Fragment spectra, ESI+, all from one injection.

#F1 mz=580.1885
117.0336 [1%]
145.0286 [19%] C9H5O2+
163.0394 [24%] C9H7O3+
177.0549 [100%] C10H9O3+
321.0969 [6%] C16H17O7+
339.1079 [4%] C16H19O8+
377.9863 [1%]
394.8730 [1%]
Tentative composition C23H34NO16+. This ion alone may not settle the call. Estimated probability 0.84. Observed at 2.1 min.

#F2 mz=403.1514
241.0622 [6%]
241.0969 [16%] C14H13N2O2+
255.0759 [3%]
255.1135 [24%] C15H15N2O2+
257.0925 [3%]
269.0924 [20%] C15H13N2O3+
270.0999 [3%]
283.1074 [44%] C16H15N2O3+
311.1028 [39%] C17H15N2O4+ (C3H8O3 lost)
315.1326 [14%]
339.0982 [11%] C18H15N2O5+ (C2H8O2 lost)
343.1295 [100%] C18H19N2O5+ (C2H4O2 lost)
371.1245 [66%] C19H19N2O6+ (CH4O lost)
403.1493 [8%] precursor
Ion C20H23N2O7+, likely [M+H]+ of C20H22N2O7; structure open. Estimated probability 0.92. Observed at 3.2 min.

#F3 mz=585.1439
159.1200 [2%]
207.7896 [2%]
245.9929 [3%]
365.0857 [13%]
379.1007 [16%] C16H20NaO9+
421.1103 [3%] C18H22NaO10+
525.1266 [8%] C23H25O14+ (H5NaO2 lost)
567.1343 [24%] C23H28NaO15+ (H2O lost)
585.1434 [100%] precursor
Ion C23H30NaO16+, likely [M+Na]+ of C23H30O16; structure open. Estimated probability 0.84. Observed at 2.1 min.

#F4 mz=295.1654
84.0810 [21%] C5H10N+
121.0286 [100%] C7H5O2+
130.0864 [78%] C6H12NO2+
204.1023 [1%]
209.1781 [1%]
250.1076 [29%] C13H16NO4+ (C2H7N lost)
250.1336 [1%]
Formula C15H22N2O4 ([M+H]+), rings plus double bonds: 6. No structure assigned. Observed at 2.6 min.

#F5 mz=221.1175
105.0702 [8%] C8H9+
121.1014 [13%] C9H13+
133.1012 [8%] C10H13+ (C3H4O3 lost)
135.1169 [8%] C10H15+ (C3H2O3 lost)
137.0600 [11%] C8H9O2+ (C5H8O lost)
147.1169 [8%] C11H15+ (C2H2O3 lost)
160.0886 [12%] C11H12O+•
161.0962 [9%] C11H13O+ (C2H4O2 lost)
163.1120 [21%] C11H15O+ (C2H2O2 lost)
165.0550 [9%] C9H9O3+ (C4H8 lost)
175.1120 [25%] C12H15O+ (CH2O2 lost)
179.0706 [9%] C10H11O3+ (C3H6 lost)
203.1068 [14%] C13H15O2+ (H2O lost)
221.1177 [100%] precursor
Ion C13H17O3+, likely [M+H]+ of C13H16O3; structure open. Estimated probability 0.76. Observed at 2.3 min.

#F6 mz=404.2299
105.0701 [7%] C8H9+
107.0854 [6%] C8H11+
119.0860 [3%]
121.1012 [3%]
123.0443 [8%] C7H7O2+
133.1014 [37%] C10H13+
137.0964 [16%] C9H13O+
147.1171 [9%] C11H15+
161.1327 [10%] C12H17+
163.1115 [3%]
171.1172 [13%] C13H15+
189.1276 [43%] C13H17O+
207.1383 [100%] C13H19O2+
225.1492 [32%] C13H21O3+
Ion C19H34NO8+, likely [M+NH4]+ of C19H30O8; structure open. Estimated probability 0.91. Observed at 2.3 min.

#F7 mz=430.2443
81.0701 [8%] C6H9+
84.0809 [6%] C5H10N+
95.0855 [1%]
99.0442 [6%] C5H7O2+
102.0915 [8%] C5H12NO+
115.0391 [11%] C5H7O3+
123.1169 [21%] C9H15+
133.0500 [2%]
159.0655 [27%] C7H11O4+
176.0919 [4%] C7H14NO4+
216.1234 [100%] C10H18NO4+
242.1390 [4%] C12H20NO4+
298.2018 [2%]
430.2440 [31%] precursor
Composition C21H36NO8+; not identified further. Estimated probability 0.99. Observed at 2.6 min.

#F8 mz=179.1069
93.0706 [11%] C7H9+ (C4H6O2 lost)
133.1010 [27%] C10H13+ (CH2O2 lost)
147.0435 [12%]
179.1064 [100%] precursor
Ion C11H15O2+, likely [M+H]+ of C11H14O2; structure open. Estimated probability 0.90. Observed at 2.5 min.

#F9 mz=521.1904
106.0630 [10%] C5H9NNa+
135.8674 [2%]
161.0213 [13%] C7H6NaO3+
272.0894 [100%] C13H15NNaO4+
Composition C26H30N2NaO8+; not identified further. Estimated probability 0.97. Observed at 2.6 min.

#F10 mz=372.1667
105.0701 [29%] C8H9+
107.0858 [17%] C8H11+
121.0650 [26%] C8H9O+
133.0647 [17%] C9H9O+
145.1015 [34%] C11H13+
159.0807 [8%] C11H11O+
159.1172 [21%] C12H15+
161.0966 [8%] C11H13O+
173.0965 [100%] C12H13O+
187.1120 [53%] C13H15O+
197.0966 [14%] C14H13O+
205.1224 [24%] C13H17O2+
215.1071 [78%] C14H15O2+
233.1176 [44%] C14H17O3+
Ion C17H26NO8+, likely [M+NH4]+ of C17H22O8; structure open. Estimated probability 0.97. Observed at 3.3 min.

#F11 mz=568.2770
105.0700 [9%] C8H9+
109.1015 [6%] C8H13+
119.0856 [34%] C9H11+
131.0860 [10%] C10H11+
133.1013 [33%] C10H13+
135.1169 [6%] C10H15+
145.1011 [6%] C11H13+
147.1171 [6%] C11H15+
158.1095 [6%]
163.0392 [56%] C9H7O3+
173.1329 [30%] C13H17+
175.1484 [100%] C13H19+
191.1433 [36%] C13H19O+
209.1540 [7%] C13H21O2+
Ion C28H42NO11+, likely [M+NH4]+ of C28H38O11; structure open. Estimated probability 0.98. Observed at 2.9 min.
Structure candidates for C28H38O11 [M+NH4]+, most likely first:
  17% CC(C=CC1(O)C(C)CC(=O)CC1(C)C)OC1OC(COC(=O)C=Cc2ccc(O)c(O)c2)C(O)C(O)C1O
  83% other

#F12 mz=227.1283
83.0858 [16%] C6H11+
91.0543 [19%] C7H7+
95.0492 [28%] C6H7O+
107.0856 [39%] C8H11+
109.0649 [23%] C7H9O+
109.1011 [9%] C8H13+
111.0805 [100%] C7H11O+
125.0961 [14%] C8H13O+
135.0808 [16%] C9H11O+ (C3H8O3 lost)
153.0912 [75%] C9H13O2+ (C3H6O2 lost)
155.0706 [10%] C8H11O3+ (C4H8O lost)
169.0860 [85%] C9H13O3+ (C3H6O lost)
185.1177 [21%] C10H17O3+ (C2H2O lost)
195.1017 [74%] C11H15O3+ (CH4O lost)
Ion C12H19O4+, likely [M+H]+ of C12H18O4; structure open. Class: Keto acids and derivatives. Estimated probability 0.96. Observed at 2.8 min.

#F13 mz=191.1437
85.0648 [14%] C5H9O+
93.0700 [13%] C7H9+ (C6H10O lost)
105.0700 [22%] C8H9+ (C5H10O lost)
107.0857 [54%] C8H11+ (C5H8O lost)
109.1013 [57%] C8H13+ (C5H6O lost)
121.1013 [64%] C9H13+ (C4H6O lost)
123.0805 [39%] C8H11O+ (C5H8 lost)
131.0857 [35%] C10H11+ (C3H8O lost)
133.1015 [32%] C10H13+ (C3H6O lost)
135.0807 [20%] C9H11O+ (C4H8 lost)
147.1168 [23%] C11H15+ (C2H4O lost)
149.1325 [14%] C11H17+ (C2H2O lost)
173.1329 [51%] C13H17+ (H2O lost)
191.1433 [100%] precursor
Composition C13H19O+; not identified further. Estimated probability 1.00. Observed at 3.2 min.
Structure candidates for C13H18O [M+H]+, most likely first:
  25% 4-(2,6,6-trimethylcyclohex-2-en-1-ylidene)but-3-en-2-one, CC(=O)C=C=C1C(C)=CCCC1(C)C
  7% 4-(6,6-dimethyl-2-bicyclo[3.1.1]hept-2-enyl)but-3-en-2-one, CC(=O)C=CC1=CCC2CC1C2(C)C
  4% 6,10-dimethylundeca-3,5,7,9-tetraen-2-one, CC(=O)C=CC=C(C)C=CC=C(C)C
  4% CC(=O)C=CC1=C(C)CC2C1C2(C)C
  60% other

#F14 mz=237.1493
99.0441 [3%] C5H7O2+
121.0649 [5%] C8H9O+
131.0857 [4%] C10H11+
135.0806 [4%] C9H11O+
137.0600 [7%] C8H9O2+
139.0753 [3%] C8H11O2+ (C6H10O lost)
159.1170 [24%] C12H15+ (C2H6O3 lost)
163.0394 [6%]
163.0755 [8%] C10H11O2+ (C4H10O lost)
173.1330 [3%] C13H17+ (CH2O2 + H2O lost)
177.1275 [8%] C12H17O+ (C2H4O2 lost)
181.0860 [14%] C10H13O3+ (C4H8 lost)
219.1387 [8%] C14H19O2+ (H2O lost)
237.1488 [100%] precursor
Composition C14H21O3+; not identified further. Estimated probability 1.00. Observed at 3.3 min.

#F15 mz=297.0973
105.0701 [3%]
107.0493 [100%] C7H7O+
133.0650 [93%] C9H9O+
147.0807 [9%] C10H11O+
175.0757 [15%] C11H11O2+
193.0861 [7%] C11H13O3+
232.9285 [5%]
250.9390 [3%]
Composition C14H17O7+; not identified further. Estimated probability 0.95. Observed at 2.6 min.

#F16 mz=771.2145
117.0335 [4%]
145.0285 [26%] C9H5O2+
177.0548 [100%] C10H9O3+
283.0601 [20%] C16H11O5+
309.0753 [4%]
313.0705 [34%] C17H13O6+
321.0974 [6%] C16H17O7+
337.0708 [16%] C19H13O6+
361.0711 [3%]
367.0819 [7%] C20H15O7+
379.0819 [6%] C21H15O7+
397.0924 [6%] C21H17O8+
415.1027 [8%] C21H19O9+
433.1133 [8%] C21H21O10+
Composition C37H39O18+; not identified further. Class: Flavonoids. Estimated probability 1.00. Observed at 2.7 min.

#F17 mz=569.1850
98.9388 [2%]
171.0067 [2%]
245.0796 [18%] C12H14NaO4+
259.0798 [2%]
347.0952 [100%] C12H20NaO10+
569.1852 [40%] precursor
Ion C24H34NaO14+, likely [M+Na]+ of C24H34O14; structure open. Estimated probability 0.99. Observed at 2.9 min.

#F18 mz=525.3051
89.0995 [1%]
92.0762 [2%]
203.0531 [2%] C6H12NaO6+
247.1187 [1%] C11H19O6+
280.7133 [1%]
333.7767 [1%]
345.2038 [2%] C19H30NaO4+
345.2395 [13%] C20H34NaO3+
347.2563 [32%] C20H36NaO3+
525.3038 [100%] precursor
Ion C26H46NaO9+, likely [M+Na]+ of C26H46O9; structure open. Estimated probability 0.96. Observed at 3.0 min.

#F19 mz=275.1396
136.0756 [10%] C8H10NO+
140.0708 [76%] C7H10NO2+
162.0553 [2%]
174.1282 [3%]
188.0708 [14%] C11H10NO2+ (C4H9NO lost)
202.0865 [16%] C12H12NO2+ (C3H7NO lost)
202.1230 [9%] C13H16NO+ (C2H3NO2 lost)
212.1071 [5%] C14H14NO+ (CH5NO2 lost)
229.0982 [2%]
229.1341 [18%] C14H17N2O+ (CH2O2 lost)
230.1180 [30%] C14H16NO2+ (CH3NO lost)
257.1295 [6%] C15H17N2O2+ (H2O lost)
258.1127 [100%] C15H16NO3+ (NH3 lost)
275.1393 [12%] precursor
Composition C15H19N2O3+; not identified further. Estimated probability 0.98. Observed at 3.6 min.

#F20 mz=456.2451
85.0286 [96%] C4H5O2+
91.0394 [7%] C3H7O3+
97.0286 [100%] C5H5O2+
109.0286 [9%] C6H5O2+
115.0391 [72%] C5H7O3+
127.0391 [57%] C6H7O3+
133.0496 [69%] C5H9O4+
144.0659 [7%]
145.0498 [57%] C6H9O4+
145.1224 [15%] C8H17O2+
163.0609 [8%] C6H11O5+
241.0707 [8%] C11H13O6+
259.1546 [14%] C13H23O5+
289.1652 [6%] C14H25O6+
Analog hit: 3-Hexenylvicianoside | CCC=CCCOC1OC(COC2OCC(O)C(O)C2O)C(O)C(O)C1O | [M+NH4]+ | delta +44.0262 | +C2H4O. Formula C19H34O11, [M+NH4]+. The link is tentative. Observed at 2.8 min.

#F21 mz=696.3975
95.0493 [23%] C6H7O+
97.0649 [20%] C6H9O+
111.0805 [59%] C7H11O+
113.0597 [33%] C6H9O2+
123.0807 [30%] C8H11O+
135.0805 [20%] C9H11O+
139.0754 [43%] C8H11O2+
145.1015 [24%] C11H13+
165.0916 [22%]
187.1119 [23%] C13H15O+
189.1278 [25%] C13H17O+
463.2870 [30%]
481.2962 [100%]
499.3058 [96%] C30H43O6+
C36H54O12, [M+NH4]+: arvenin III or an isomer (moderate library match). CC(C)(O)C=CC(=O)C(C)(O)C1C(O)CC2(C)C3CC=C4C(CC(OC5OC(CO)C(O)C(O)C5O)C(=O)C4(C)C)C3(C)C(=O)CC12C. Observed at 3.2 min.

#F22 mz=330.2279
76.0761 [2%]
81.0703 [9%] C6H9+
84.0809 [5%] C5H10N+
95.0853 [2%]
98.0604 [3%]
116.0709 [3%]
116.1071 [100%] C6H14NO+
123.1168 [21%] C9H15+
134.0813 [36%] C5H12NO3+
142.1225 [3%]
197.0720 [2%]
200.0820 [2%]
284.0618 [3%]
330.2278 [47%] precursor
Ion C17H32NO5+, likely [M+H]+ of C17H31NO5; structure open. Estimated probability 0.93. Observed at 2.2 min.
Structure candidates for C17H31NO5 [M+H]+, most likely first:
  9% COCCN1C(C)(C)CC(OC(=O)CCCC(=O)O)CC1(C)C (in silico)
  6% COCCN1C(C)(C)CC(OC(=O)CCC(=O)OC)CC1(C)C (in silico)
  85% other

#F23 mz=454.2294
85.0287 [2%]
87.0443 [2%]
97.1013 [3%]
102.0552 [2%]
104.0708 [2%]
109.1015 [2%]
120.0657 [17%] C4H10NO3+
124.1120 [3%]
154.1227 [2%]
184.1334 [5%] C10H18NO2+
256.1548 [5%] C13H22NO4+
274.1651 [17%] C13H24NO5+
292.1756 [100%] C13H26NO6+
454.2288 [2%] precursor
Composition C19H36NO11+; not identified further. Class: Fatty Acyls. Estimated probability 0.93. Observed at 2.1 min.

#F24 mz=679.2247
229.1074 [5%] C11H17O5+
271.0599 [7%] C15H11O5+
283.0602 [47%] C16H11O5+
295.0597 [6%] C17H11O5+
309.0756 [5%] C18H13O5+
313.0704 [100%] C17H13O6+
323.0912 [7%] C19H15O5+
337.0706 [36%] C19H13O6+
361.0705 [9%] C21H13O6+
367.0815 [19%] C20H15O7+
379.0812 [19%] C21H15O7+
397.0937 [11%] C21H17O8+
415.1024 [18%] C21H19O9+
433.1144 [18%] C21H21O10+
Ion C32H39O16+, likely [M+H]+ of C32H38O16; structure open. Estimated probability 0.99. Observed at 2.9 min.

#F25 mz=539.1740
109.0012 [2%]
222.2310 [2%]
336.1180 [14%] C15H21NaO7+•
375.1440 [8%] C20H23O7+
391.1735 [37%] C19H28NaO7+
401.9114 [2%]
428.2620 [2%]
435.1636 [49%]
453.1712 [4%]
495.1844 [36%] C22H32NaO11+ (CO2 lost)
539.1732 [100%] precursor
Ion C23H32NaO13+, likely [M+Na]+ of C23H32O13; structure open. This ion alone may not settle the call. Estimated probability 0.92. Observed at 2.9 min.

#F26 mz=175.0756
88.0218 [12%]
91.0541 [4%]
92.9497 [3%]
107.0492 [100%] C7H7O+ (C4H4O lost)
119.0860 [5%] C9H11+ (C2O2 lost)
130.0323 [12%]
133.0649 [36%] C9H9O+ (C2H2O lost)
133.1010 [2%]
136.0210 [3%]
145.0647 [6%] C10H9O+ (CH2O lost)
147.0806 [37%] C10H11O+ (CO lost)
157.0651 [10%] C11H9O+ (H2O lost)
160.0524 [3%]
175.0748 [22%] precursor
Composition C11H11O2+; not identified further. Estimated probability 1.00. Observed at 2.6 min.

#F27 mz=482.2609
81.0701 [9%] C6H9+
85.0287 [26%] C4H5O2+
87.0444 [32%] C4H7O2+
91.0544 [10%] C7H7+
93.0701 [63%] C7H9+
95.0859 [10%] C7H11+
97.0287 [48%] C5H5O2+
107.0857 [100%] C8H11+
115.0392 [74%] C5H7O3+
121.1014 [14%] C9H13+
133.0498 [61%] C5H9O4+
135.1170 [86%] C10H15+
145.0498 [14%] C6H9O4+
153.1275 [17%] C10H17O+
Ion C21H40NO11+, likely [M+NH4]+ of C21H36O11; structure open. Class: Prenol lipids. Estimated probability 0.98. Observed at 2.2 min.

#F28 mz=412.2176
83.0858 [10%] C6H11+
85.0286 [100%] C4H5O2+
87.0442 [8%] C4H7O2+
88.0759 [22%]
97.0285 [81%] C5H5O2+
101.0963 [11%] C6H13O+
115.0391 [54%] C5H7O3+
121.0290 [8%] C7H5O2+
121.0643 [8%] C8H9O+
127.0393 [57%] C6H7O3+
133.0497 [51%] C5H9O4+
145.0497 [82%] C6H9O4+
163.0604 [8%] C6H11O5+
259.0813 [8%]
Composition C17H34NO10+; not identified further. Class: Fatty Acyls. Estimated probability 1.00. Observed at 2.2 min.

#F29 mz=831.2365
91.0545 [4%]
119.0492 [8%] C8H7O+
147.0442 [10%] C9H7O2+
175.0392 [43%] C10H7O3+
207.0655 [100%] C11H11O4+
313.0707 [24%] C17H13O6+
343.0823 [34%] C18H15O7+
351.1079 [7%] C17H19O8+
367.0818 [17%] C20H15O7+
397.0926 [8%] C21H17O8+
409.0929 [7%] C22H17O8+
427.1033 [6%] C22H19O9+
445.1139 [10%] C22H21O10+
463.1265 [7%]
Ion C39H43O20+, likely [M+H]+ of C39H42O20; structure open. Class: Flavonoids. Estimated probability 1.00. Observed at 2.6 min.
Structure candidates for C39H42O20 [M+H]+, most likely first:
  22% 7-O-(6-sinapoylglucosyl)isoscoparin, COc1cc(-c2cc(=O)c3c(O)c(C4OC(CO)C(O)C(O)C4O)c(OC4OC(COC(=O)C=Cc5cc(OC)c(O)c(OC)c5)C(O)C(O)C4O)cc3o2)ccc1O
  12% COc1cc(-c2cc(=O)c3c(O)c(C4OC(CO)C(O)C(O)C4OC4OC(COC(=O)C=Cc5cc(OC)c(O)c(OC)c5)C(O)C(O)C4O)c(O)cc3o2)ccc1O (in silico)
  66% other

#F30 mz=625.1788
301.0703 [5%] C16H13O6+
313.0706 [89%] C17H13O6+
325.0716 [3%]
339.0869 [10%] C19H15O6+
343.0821 [100%] C18H15O7+
353.1037 [4%] C20H17O6+
367.0812 [54%] C20H15O7+
379.0831 [3%]
391.0825 [10%]
397.0932 [25%] C21H17O8+
409.0918 [22%]
427.1014 [16%] C22H19O9+
445.1154 [18%] C22H21O10+
463.1251 [17%] C22H23O11+
Composition C28H33O16+; not identified further. Class: Flavonoids. Estimated probability 1.00. Observed at 2.4 min.

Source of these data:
Sample origin: Cucumis melo (melon)
Instrument: Q Exactive
Treatment: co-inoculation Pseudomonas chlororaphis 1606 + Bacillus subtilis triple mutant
Time: 5 days
Material: leaves
Data set: bacterized leaves
